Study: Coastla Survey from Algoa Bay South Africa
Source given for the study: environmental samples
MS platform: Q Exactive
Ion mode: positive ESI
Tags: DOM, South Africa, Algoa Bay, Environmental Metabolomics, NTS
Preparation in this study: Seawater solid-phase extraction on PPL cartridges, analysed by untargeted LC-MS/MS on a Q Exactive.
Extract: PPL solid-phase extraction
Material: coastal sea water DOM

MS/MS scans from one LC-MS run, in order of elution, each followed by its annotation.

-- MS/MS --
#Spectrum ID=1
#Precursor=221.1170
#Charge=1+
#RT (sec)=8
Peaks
(221.1167, 100) "C13H17O3+ (precursor)"
(161.0960, 90)
(179.1064, 45) "C11H15O2+ loss of C2H2O"
(165.0546, 43) "C9H9O3+ loss of C4H8"
(175.1117, 39) "C12H15O+ loss of CH2O2"
(203.1066, 25) "C13H15O2+ loss of H2O"
(133.1011, 25)
(119.0858, 24) "C9H11+"
(137.0597, 23) "C8H9O2+ loss of C5H8O"
(147.1168, 16) "C11H15+ loss of C2H2O3"
(161.1322, 16)
(203.1423, 15)
(105.0703, 15) "C8H9+"
(175.1483, 14)
(147.0802, 14) "C10H11O+ loss of C3H6O2"
(193.1217, 13) "C12H17O2+ loss of CO"
(157.1010, 10) "C12H13+ loss of CH2O2 + H2O"
(95.0857, 10) "C7H11+"
Annotation: C13H17O3+; most likely C13H16O3 as [M+H]+. No structure assigned. Confidence 0.76.
Structure candidates for C13H16O3 [M+H]+, most likely first: CC(=O)C=CC12OC1(C)C=CC(=O)C2(C)C, p=0.14 | 7-tert-butyl-1-oxaspiro[4.5]deca-6,9-diene-2,8-dione, CC(C)(C)C1=CC2(C=CC1=O)CCC(=O)O2, p=0.05 | not listed, p=0.81

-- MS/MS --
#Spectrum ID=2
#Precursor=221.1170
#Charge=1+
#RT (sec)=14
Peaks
(221.1168, 100) "C13H17O3+ (precursor)"
(161.0961, 88)
(179.1066, 43) "C11H15O2+ loss of C2H2O"
(165.0547, 41) "C9H9O3+ loss of C4H8"
(175.1115, 40) "C12H15O+ loss of CH2O2"
(203.1062, 28) "C13H15O2+ loss of H2O"
(133.1011, 22)
(137.0599, 21) "C8H9O2+ loss of C5H8O"
(119.0857, 21) "C9H11+"
(105.0701, 16) "C8H9+"
(161.1328, 15)
(147.1167, 15) "C11H15+ loss of C2H2O3"
(175.1479, 12)
(107.0858, 12) "C8H11+"
(203.1431, 11)
(147.0799, 10) "C10H11O+ loss of C3H6O2"
(193.1218, 10) "C12H17O2+ loss of CO"
(121.1012, 10)
Annotation: C13H17O3+; most likely C13H16O3 as [M+H]+. No structure assigned. Confidence 0.77.
Structure candidates for C13H16O3 [M+H]+, most likely first: CC(=O)C=CC12OC1(C)C=CC(=O)C2(C)C, p=0.14 | 7-tert-butyl-1-oxaspiro[4.5]deca-6,9-diene-2,8-dione, CC(C)(C)C1=CC2(C=CC1=O)CCC(=O)O2, p=0.05 | not listed, p=0.81

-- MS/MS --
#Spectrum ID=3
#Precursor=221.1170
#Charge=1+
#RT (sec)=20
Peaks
(221.1168, 100) "C13H17O3+ (precursor)"
(161.0960, 81)
(179.1067, 40) "C11H15O2+ loss of C2H2O"
(175.1118, 38) "C12H15O+ loss of CH2O2"
(165.0546, 37) "C9H9O3+ loss of C4H8"
(137.0598, 24) "C8H9O2+ loss of C5H8O"
(203.1065, 22) "C13H15O2+ loss of H2O"
(133.1013, 18)
(147.1166, 17) "C11H15+ loss of C2H2O3"
(105.0703, 16) "C8H9+"
(175.1477, 16)
(161.1326, 16)
(119.0857, 15) "C9H11+"
(147.0805, 15) "C10H11O+ loss of C3H6O2"
(203.1435, 12)
(107.0858, 12) "C8H11+"
(193.1220, 9) "C12H17O2+ loss of CO"
(121.0647, 9) "C8H9O+"
Annotation: C13H17O3+; most likely C13H16O3 as [M+H]+. No structure assigned. Confidence 0.76.
Structure candidates for C13H16O3 [M+H]+, most likely first: CC(=O)C=CC12OC1(C)C=CC(=O)C2(C)C, p=0.14 | 7-tert-butyl-1-oxaspiro[4.5]deca-6,9-diene-2,8-dione, CC(C)(C)C1=CC2(C=CC1=O)CCC(=O)O2, p=0.05 | not listed, p=0.81

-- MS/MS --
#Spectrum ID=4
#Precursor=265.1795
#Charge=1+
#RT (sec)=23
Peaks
(265.1795, 100) "C16H25O3+ (precursor)"
(209.1172, 15) "C12H17O3+ loss of C4H8"
(247.1321, 15)
(219.1379, 13) "C14H19O2+ loss of C2H6O"
(205.1225, 10) "C13H17O2+ loss of C3H8O"
(145.1008, 9)
(201.1273, 9) "C14H17O+ loss of C2H8O2"
(149.0957, 8)
(191.1064, 8) "C12H15O2+ loss of C4H10O"
(159.1166, 8)
(163.1112, 7) "C11H15O+"
(187.1116, 7) "C13H15O+ loss of C3H10O2"
(173.0961, 7)
(121.1013, 7)
(135.0804, 6)
(107.0857, 6) "C8H11+"
(173.1325, 6) "C13H17+ loss of C3H8O3"
(177.0909, 6) "C11H13O2+ loss of C5H12O"
Annotation: The ion is C16H25O3+. Confidence 0.90.

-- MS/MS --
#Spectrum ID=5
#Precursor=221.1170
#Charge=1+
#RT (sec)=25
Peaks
(221.1170, 100) "C13H17O3+ (precursor)"
(161.0960, 97)
(179.1064, 49) "C11H15O2+ loss of C2H2O"
(165.0546, 36) "C9H9O3+ loss of C4H8"
(175.1115, 32) "C12H15O+ loss of CH2O2"
(203.1070, 30) "C13H15O2+ loss of H2O"
(133.1011, 26)
(119.0858, 24) "C9H11+"
(105.0703, 19) "C8H9+"
(147.1169, 17) "C11H15+ loss of C2H2O3"
(175.1477, 16)
(137.0599, 16) "C8H9O2+ loss of C5H8O"
(161.1324, 15)
(147.0804, 13) "C10H11O+ loss of C3H6O2"
(193.1211, 13)
(203.1437, 13)
(107.0857, 12) "C8H11+"
(81.0703, 11) "C6H9+"
Annotation: C13H17O3+; most likely C13H16O3 as [M+H]+. No structure assigned. Confidence 0.76.
Structure candidates for C13H16O3 [M+H]+, most likely first: CC(=O)C=CC12OC1(C)C=CC(=O)C2(C)C, p=0.14 | 7-tert-butyl-1-oxaspiro[4.5]deca-6,9-diene-2,8-dione, CC(C)(C)C1=CC2(C=CC1=O)CCC(=O)O2, p=0.05 | not listed, p=0.81

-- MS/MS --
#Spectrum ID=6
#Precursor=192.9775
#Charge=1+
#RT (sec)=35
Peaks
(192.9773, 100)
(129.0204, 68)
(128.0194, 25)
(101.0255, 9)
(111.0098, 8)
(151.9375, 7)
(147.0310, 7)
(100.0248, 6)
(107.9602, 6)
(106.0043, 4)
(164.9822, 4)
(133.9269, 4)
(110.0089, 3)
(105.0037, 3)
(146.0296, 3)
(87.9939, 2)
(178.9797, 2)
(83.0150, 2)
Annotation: No annotation.

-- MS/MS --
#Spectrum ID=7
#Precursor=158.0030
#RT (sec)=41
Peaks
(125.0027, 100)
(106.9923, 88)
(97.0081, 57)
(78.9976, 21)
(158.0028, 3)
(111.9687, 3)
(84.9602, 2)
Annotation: No annotation.

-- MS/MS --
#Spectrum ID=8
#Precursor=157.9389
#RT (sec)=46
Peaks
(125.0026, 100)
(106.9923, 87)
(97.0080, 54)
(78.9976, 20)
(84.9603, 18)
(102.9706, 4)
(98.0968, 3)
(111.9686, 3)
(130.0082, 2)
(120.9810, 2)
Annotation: No confident match or formula.

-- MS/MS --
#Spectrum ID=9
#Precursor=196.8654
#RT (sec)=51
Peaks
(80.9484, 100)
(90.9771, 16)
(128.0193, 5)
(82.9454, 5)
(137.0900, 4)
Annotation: No annotation.

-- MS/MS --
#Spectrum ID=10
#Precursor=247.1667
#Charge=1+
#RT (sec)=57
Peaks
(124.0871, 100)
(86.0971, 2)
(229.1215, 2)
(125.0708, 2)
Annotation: Unknown.

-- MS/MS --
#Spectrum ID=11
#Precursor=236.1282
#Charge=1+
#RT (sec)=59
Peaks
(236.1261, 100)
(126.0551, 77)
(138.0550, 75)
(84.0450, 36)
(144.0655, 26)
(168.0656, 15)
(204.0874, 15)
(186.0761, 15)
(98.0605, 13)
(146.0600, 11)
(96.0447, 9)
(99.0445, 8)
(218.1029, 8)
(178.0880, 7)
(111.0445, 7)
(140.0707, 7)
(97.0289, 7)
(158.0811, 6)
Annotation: No annotation.

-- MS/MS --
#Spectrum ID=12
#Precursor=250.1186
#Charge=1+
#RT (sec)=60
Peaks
(250.1184, 100) "C12H16N3O3+ (precursor)"
(232.1084, 55) "C12H14N3O2+ loss of H2O"
(232.0830, 14)
(138.0551, 8) "C7H8NO2+"
(126.0552, 6) "C6H8NO2+"
(111.0446, 4) "C6H7O2+"
(90.0919, 4) "C4H12NO+"
(140.0707, 4) "C7H10NO2+"
(168.0655, 3) "C8H10NO3+ loss of C4H6N2"
(226.9234, 3)
(84.0450, 3) "C4H6NO+"
(98.0605, 3) "C5H8NO+"
(208.9559, 2)
(233.0904, 2)
(128.0710, 2) "C6H10NO2+"
(205.0966, 2)
(182.0809, 2)
(224.9265, 2)
Annotation: Ion formula probably C12H16N3O3+. Confidence 0.77.

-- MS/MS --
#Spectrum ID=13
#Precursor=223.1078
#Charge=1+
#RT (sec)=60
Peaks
(223.1073, 100) "C11H15N2O3+ (precursor)"
(205.0973, 47) "C11H13N2O2+ loss of H2O"
(161.1072, 14)
(177.1027, 12) "C10H13N2O+ loss of CH2O2"
(178.9710, 11)
(164.0705, 7) "C9H10NO2+ loss of C2H5NO"
(179.1175, 6) "C10H15N2O+ loss of CO2"
(205.0624, 5)
(163.1117, 5)
(122.0273, 5)
(178.0854, 4) "C10H12NO2+ loss of CH3NO"
(179.0818, 4) "C9H11N2O2+ loss of C2H4O"
(136.0760, 3) "C8H10NO+ loss of C3H5NO2"
(171.0234, 3)
(163.0863, 3) "C9H11N2O+ loss of C2H4O2"
(187.0872, 3) "C11H11N2O+ loss of 2 H2O"
(191.0804, 3)
(107.0861, 3) "C8H11+"
Annotation: C11H15N2O3+; most likely C11H14N2O3 as [M+H]+. No structure assigned. Confidence 0.76.

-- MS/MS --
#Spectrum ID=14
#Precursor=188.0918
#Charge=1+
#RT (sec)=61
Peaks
(128.0707, 100) "C6H10NO2+ loss of C2H4O2"
(84.0450, 83) "C4H6NO+"
(111.0444, 68) "C6H7O2+ loss of C2H7NO2"
(85.0290, 56) "C4H5O2+"
(126.0551, 39) "C6H8NO2+ loss of C2H6O2"
(83.0497, 39) "C5H7O+"
(170.0812, 27) "C8H12NO3+ loss of H2O"
(110.0604, 22) "C6H8NO+ loss of C2H6O3"
(188.0913, 21) "C8H14NO4+ (precursor)"
(146.0812, 19) "C6H12NO3+ loss of C2H2O"
(86.0606, 18) "C4H8NO+"
(129.0548, 17) "C6H9O3+ loss of C2H5NO"
(114.0553, 11) "C5H8NO2+ loss of C3H6O2"
(82.0657, 11) "C5H8N+"
(100.0761, 7) "C5H10NO+ loss of C3H4O3"
(152.0705, 7) "C8H10NO2+ loss of 2 H2O"
(96.0448, 7) "C5H6NO+ loss of C3H8O3"
(86.0971, 7) "C5H12N+"
Annotation: The ion is C8H14NO4+. Likely class: Organooxygen compounds. Confidence 1.00.

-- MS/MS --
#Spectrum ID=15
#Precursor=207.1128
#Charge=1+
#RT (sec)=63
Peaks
(207.1122, 100) "C11H15N2O2+ (precursor)"
(189.1025, 26) "C11H13N2O+ loss of H2O"
(146.0602, 7) "C9H8NO+ loss of C2H7NO"
(158.0601, 5) "C10H8NO+ loss of CH7NO"
(179.1179, 4) "C10H15N2O+ loss of CO"
(130.0651, 3) "C9H8N+ loss of C2H7NO2"
(189.0667, 3)
(96.0449, 3) "C5H6NO+"
(176.0706, 3) "C10H10NO2+ loss of CH5N"
(189.0332, 2)
(163.0855, 2)
(125.0026, 2)
(179.0822, 2) "C9H11N2O2+ loss of C2H4"
(132.0445, 2) "C8H6NO+ loss of C3H9NO"
(161.0948, 2)
(148.0750, 2) "C9H10NO+ loss of C2H5NO"
(163.1227, 2) "C10H15N2+ loss of CO2"
(161.0702, 2) "C9H9N2O+ loss of C2H6O"
Annotation: The ion is C11H15N2O2+. Confidence 0.99.

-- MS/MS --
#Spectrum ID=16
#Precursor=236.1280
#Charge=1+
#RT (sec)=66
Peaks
(236.1273, 100) "C13H18NO3+ (precursor)"
(218.1172, 6) "C13H16NO2+ loss of H2O"
(146.0600, 4) "C9H8NO+ loss of C4H10O2"
(126.0553, 3) "C6H8NO2+"
(138.0548, 3) "C7H8NO2+ loss of C6H10O"
(200.0816, 3)
(191.0805, 3)
(168.0658, 2) "C8H10NO3+ loss of C5H8"
(140.0706, 2) "C7H10NO2+ loss of C6H8O"
(176.1048, 2)
(190.1213, 2)
(112.0761, 2) "C6H10NO+"
(192.1007, 2)
(190.0989, 2) "C12H14O2+•"
(219.0745, 2)
(98.0603, 2) "C5H8NO+"
(218.0966, 2)
(120.0803, 2) "C8H10N+"
Annotation: The ion is C13H18NO3+. Confidence 0.98.
Structure candidates for C13H17NO3 [M+H]+, most likely first: O=C1C=C2CC(O)C3CC2(O1)C1CCCCN31, p=0.14 | not listed, p=0.86

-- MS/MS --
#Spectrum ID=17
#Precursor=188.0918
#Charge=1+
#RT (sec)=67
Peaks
(84.0450, 100) "C4H6NO+"
(128.0707, 60) "C6H10NO2+ loss of C2H4O2"
(111.0444, 40) "C6H7O2+ loss of C2H7NO2"
(126.0551, 34) "C6H8NO2+ loss of C2H6O2"
(83.0498, 29) "C5H7O+"
(85.0290, 26) "C4H5O2+"
(188.0918, 22) "C8H14NO4+ (precursor)"
(170.0812, 21) "C8H12NO3+ loss of H2O"
(110.0604, 18) "C6H8NO+ loss of C2H6O3"
(86.0606, 15) "C4H8NO+"
(129.0548, 12) "C6H9O3+ loss of C2H5NO"
(96.0449, 12) "C5H6NO+ loss of C3H8O3"
(146.0812, 12) "C6H12NO3+ loss of C2H2O"
(97.0289, 7) "C5H5O2+ loss of C3H9NO2"
(114.0553, 7) "C5H8NO2+ loss of C3H6O2"
(82.0656, 6) "C5H8N+"
(100.0761, 6) "C5H10NO+ loss of C3H4O3"
(138.0547, 6) "C7H8NO2+ loss of CH6O2"
Annotation: The ion is C8H14NO4+. Likely class: Organooxygen compounds. May be an in-source fragment. Confidence 1.00.

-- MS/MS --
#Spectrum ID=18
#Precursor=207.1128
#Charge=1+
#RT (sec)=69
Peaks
(207.1121, 100) "C11H15N2O2+ (precursor)"
(189.1026, 25) "C11H13N2O+ loss of H2O"
(146.0601, 9) "C9H8NO+ loss of C2H7NO"
(139.0181, 5)
(121.0077, 5)
(189.0667, 5)
(158.0600, 5) "C10H8NO+ loss of CH7NO"
(179.1172, 4) "C10H15N2O+ loss of CO"
(176.0708, 4) "C10H10NO2+ loss of CH5N"
(163.1230, 3) "C10H15N2+ loss of CO2"
(179.0814, 3) "C9H11N2O2+ loss of C2H4"
(96.0449, 3) "C5H6NO+"
(161.0947, 2)
(130.0655, 2) "C9H8N+ loss of C2H7NO2"
(163.0861, 2) "C9H11N2O+ loss of C2H4O"
(147.1165, 2)
(119.0846, 2) "C9H11+ loss of C2H4N2O2"
(190.0855, 2) "C11H12NO2+ loss of NH3"
Annotation: The ion is C11H15N2O2+. Confidence 0.99.

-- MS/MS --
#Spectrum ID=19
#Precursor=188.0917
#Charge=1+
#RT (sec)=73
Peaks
(84.0449, 100) "C4H6NO+"
(128.0707, 61) "C6H10NO2+ loss of C2H4O2"
(111.0443, 40) "C6H7O2+ loss of C2H7NO2"
(126.0551, 35) "C6H8NO2+ loss of C2H6O2"
(83.0497, 25) "C5H7O+"
(188.0916, 24) "C8H14NO4+ (precursor)"
(170.0811, 23) "C8H12NO3+ loss of H2O"
(85.0289, 19) "C4H5O2+"
(110.0603, 19) "C6H8NO+ loss of C2H6O3"
(86.0605, 17) "C4H8NO+"
(129.0547, 12) "C6H9O3+ loss of C2H5NO"
(96.0449, 12) "C5H6NO+ loss of C3H8O3"
(146.0810, 11) "C6H12NO3+ loss of C2H2O"
(97.0288, 10) "C5H5O2+ loss of C3H9NO2"
(138.0549, 9) "C7H8NO2+ loss of CH6O2"
(87.0445, 8) "C4H7O2+"
(100.0762, 8) "C5H10NO+ loss of C3H4O3"
(114.0551, 7) "C5H8NO2+ loss of C3H6O2"
Annotation: The ion is C8H14NO4+. Likely class: Organooxygen compounds. Confidence 1.00.

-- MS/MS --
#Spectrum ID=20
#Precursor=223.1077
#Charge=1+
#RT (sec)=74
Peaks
(223.1077, 100) "C11H15N2O3+ (precursor)"
(205.0976, 44) "C11H13N2O2+ loss of H2O"
(161.1070, 16)
(150.0551, 14) "C8H8NO2+ loss of C3H7NO"
(178.9713, 12)
(178.0861, 8) "C10H12NO2+ loss of CH3NO"
(177.1031, 8) "C10H13N2O+ loss of CH2O2"
(176.0706, 6) "C10H10NO2+ loss of CH5NO"
(164.0704, 5) "C9H10NO2+ loss of C2H5NO"
(135.0806, 5)
(179.1173, 5) "C10H15N2O+ loss of CO2"
(163.1115, 5)
(205.0629, 5)
(163.0867, 4) "C9H11N2O+ loss of C2H4O2"
(205.0302, 4)
(191.0812, 4) "C10H11N2O2+ loss of CH4O"
(177.1258, 4)
(199.9971, 4)
Annotation: C11H15N2O3+; most likely C11H14N2O3 as [M+H]+. No structure assigned. Confidence 0.78.
